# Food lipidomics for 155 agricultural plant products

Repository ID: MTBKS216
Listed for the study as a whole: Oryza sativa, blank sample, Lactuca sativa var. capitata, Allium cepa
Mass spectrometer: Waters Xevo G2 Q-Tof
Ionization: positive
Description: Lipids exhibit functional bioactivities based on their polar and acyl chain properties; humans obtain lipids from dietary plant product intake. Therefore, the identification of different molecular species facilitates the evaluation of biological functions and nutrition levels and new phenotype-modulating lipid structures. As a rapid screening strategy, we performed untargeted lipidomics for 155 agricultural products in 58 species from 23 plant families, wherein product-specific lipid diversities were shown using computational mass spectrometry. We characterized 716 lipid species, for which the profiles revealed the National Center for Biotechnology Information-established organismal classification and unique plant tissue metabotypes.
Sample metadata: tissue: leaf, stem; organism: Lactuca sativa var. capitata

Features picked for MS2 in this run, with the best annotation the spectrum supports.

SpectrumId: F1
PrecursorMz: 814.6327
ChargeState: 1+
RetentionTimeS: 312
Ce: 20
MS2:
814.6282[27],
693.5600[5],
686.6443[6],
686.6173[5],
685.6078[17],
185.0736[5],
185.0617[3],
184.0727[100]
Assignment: Level 3: PC 38:2 | C46H88NO8P | [M+H]+. Sum composition; the individual chains are not resolved.
Peak formulas, by exact mass: 184.0727 = C5H15NO4P+ | 686.6443 = C45H84NO3+ (CH5O5P lost) | 693.5600 = C42H78O5P+ (C4H11NO3 lost) | 814.6282 = C46H89NO8P+ precursor

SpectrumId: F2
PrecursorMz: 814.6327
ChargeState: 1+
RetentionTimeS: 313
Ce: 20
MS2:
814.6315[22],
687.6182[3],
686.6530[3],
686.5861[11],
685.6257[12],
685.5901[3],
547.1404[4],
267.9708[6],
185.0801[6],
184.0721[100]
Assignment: Fragments are those of a phosphatidylcholine. Mass fits PC 38:2, C46H88NO8P, as [M+H]+.
Peak formulas, by exact mass: 184.0721 = C9H12O4+• | 185.0801 = C9H13O4+ | 685.6257 = C42H86O4P+ (C4H3NO4 lost) | 686.5861 = C40H81NO5P+ (C6H8O3 lost) | 814.6315 = C46H89NO8P+ precursor

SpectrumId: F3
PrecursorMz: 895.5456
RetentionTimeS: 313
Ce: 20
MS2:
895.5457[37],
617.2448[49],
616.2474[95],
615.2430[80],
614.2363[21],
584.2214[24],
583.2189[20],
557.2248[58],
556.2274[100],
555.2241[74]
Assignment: No annotation.

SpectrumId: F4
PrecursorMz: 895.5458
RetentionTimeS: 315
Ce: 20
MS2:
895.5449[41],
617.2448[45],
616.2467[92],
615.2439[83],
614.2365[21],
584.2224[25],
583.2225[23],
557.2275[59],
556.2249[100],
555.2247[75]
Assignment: Unassigned.

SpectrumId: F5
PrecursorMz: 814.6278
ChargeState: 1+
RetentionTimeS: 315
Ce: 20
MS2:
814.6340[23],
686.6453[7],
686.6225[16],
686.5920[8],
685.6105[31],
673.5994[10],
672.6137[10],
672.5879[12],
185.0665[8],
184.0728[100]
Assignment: PC 38:2, C46H88NO8P, [M+H]+; phosphatidylcholine by its class-specific fragments. Only the total of carbons and double bonds is known.
Peak formulas, by exact mass: 184.0728 = C5H15NO4P+ | 685.6105 = C45H81O4+ (CH8NO4P lost) | 686.6225 = C41H85NO4P+ (C5H4O4 lost) | 686.6453 = C45H84NO3+ (CH5O5P lost) | 814.6340 = C46H89NO8P+ precursor

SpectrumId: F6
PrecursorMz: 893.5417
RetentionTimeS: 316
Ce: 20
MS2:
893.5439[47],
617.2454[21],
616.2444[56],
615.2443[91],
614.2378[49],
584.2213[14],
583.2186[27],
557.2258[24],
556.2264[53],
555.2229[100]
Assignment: No annotation.

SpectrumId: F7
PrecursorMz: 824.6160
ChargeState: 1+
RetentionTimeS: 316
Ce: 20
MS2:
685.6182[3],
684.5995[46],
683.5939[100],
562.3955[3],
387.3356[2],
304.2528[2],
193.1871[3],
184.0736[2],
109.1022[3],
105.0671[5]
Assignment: [M+H]+ of PE 42:4, C47H86NO8P (rule-based lipid annotation). Sum composition; the individual chains are not resolved.
Peak formulas, by exact mass: 683.5939 = C45H79O4+ (C2H8NO4P lost)

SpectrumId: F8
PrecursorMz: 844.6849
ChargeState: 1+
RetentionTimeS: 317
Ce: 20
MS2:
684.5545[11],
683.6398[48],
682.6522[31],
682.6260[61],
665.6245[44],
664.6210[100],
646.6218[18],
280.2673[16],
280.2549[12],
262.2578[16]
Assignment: C48H94NO10+; most likely C48H93NO10 as [M+H]+. No structure assigned. Class: Sphingolipids.
Peak formulas, by exact mass: 664.6210 = C42H82NO4+ (C6H12O6 lost) | 682.6260 = C46H82O3+• | 682.6522 = C46H84NO2+ (C2H10O8 lost)

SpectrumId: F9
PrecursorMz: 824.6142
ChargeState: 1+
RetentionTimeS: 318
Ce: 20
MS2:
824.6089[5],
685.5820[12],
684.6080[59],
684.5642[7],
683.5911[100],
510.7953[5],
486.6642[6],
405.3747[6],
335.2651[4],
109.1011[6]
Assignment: C47H87NO8P+; most likely C47H86NO8P as [M+H]+. No structure assigned. Class: Glycerophospholipids.
Peak formulas, by exact mass: 109.1011 = C8H13+ | 405.3747 = C27H49O2+ | 684.6080 = C41H83NO4P+ (C6H4O4 lost) | 824.6089 = C47H87NO8P+ precursor

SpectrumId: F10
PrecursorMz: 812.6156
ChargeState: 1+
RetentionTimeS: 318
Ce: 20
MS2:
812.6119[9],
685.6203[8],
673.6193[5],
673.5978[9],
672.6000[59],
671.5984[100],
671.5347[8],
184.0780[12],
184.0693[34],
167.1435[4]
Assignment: Composition C46H87NO8P+; not identified further. Class: Glycerophospholipids.
Peak formulas, by exact mass: 671.5347 = C39H76O6P+ (C7H11NO2 lost) | 671.5984 = C44H79O4+ (C2H8NO4P lost) | 812.6119 = C46H87NO8P+ precursor

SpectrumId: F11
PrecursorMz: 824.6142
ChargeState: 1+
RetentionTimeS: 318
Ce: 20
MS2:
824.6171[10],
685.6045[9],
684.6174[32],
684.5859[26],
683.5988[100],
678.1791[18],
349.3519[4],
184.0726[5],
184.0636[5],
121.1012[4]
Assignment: phosphatidylethanolamine; PE 42:4; C47H86NO8P; [M+H]+.
Peak formulas, by exact mass: 121.1012 = C9H13+ | 683.5988 = C45H79O4+ (C2H8NO4P lost) | 824.6171 = C47H87NO8P+ precursor

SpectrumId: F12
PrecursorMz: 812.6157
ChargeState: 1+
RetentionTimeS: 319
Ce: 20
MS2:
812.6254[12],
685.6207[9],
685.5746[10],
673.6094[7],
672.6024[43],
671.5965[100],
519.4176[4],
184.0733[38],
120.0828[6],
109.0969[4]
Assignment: Composition C46H87NO8P+; not identified further. Class: Glycerophospholipids.
Peak formulas, by exact mass: 184.0733 = C5H15NO4P+ | 519.4176 = C29H60O5P+ | 671.5965 = C44H79O4+ (C2H8NO4P lost) | 673.6094 = C44H81O4+ (C2H6NO4P lost) | 685.5746 = C44H77O5+ (C2H10NO3P lost) | 812.6254 = C46H87NO8P+ precursor
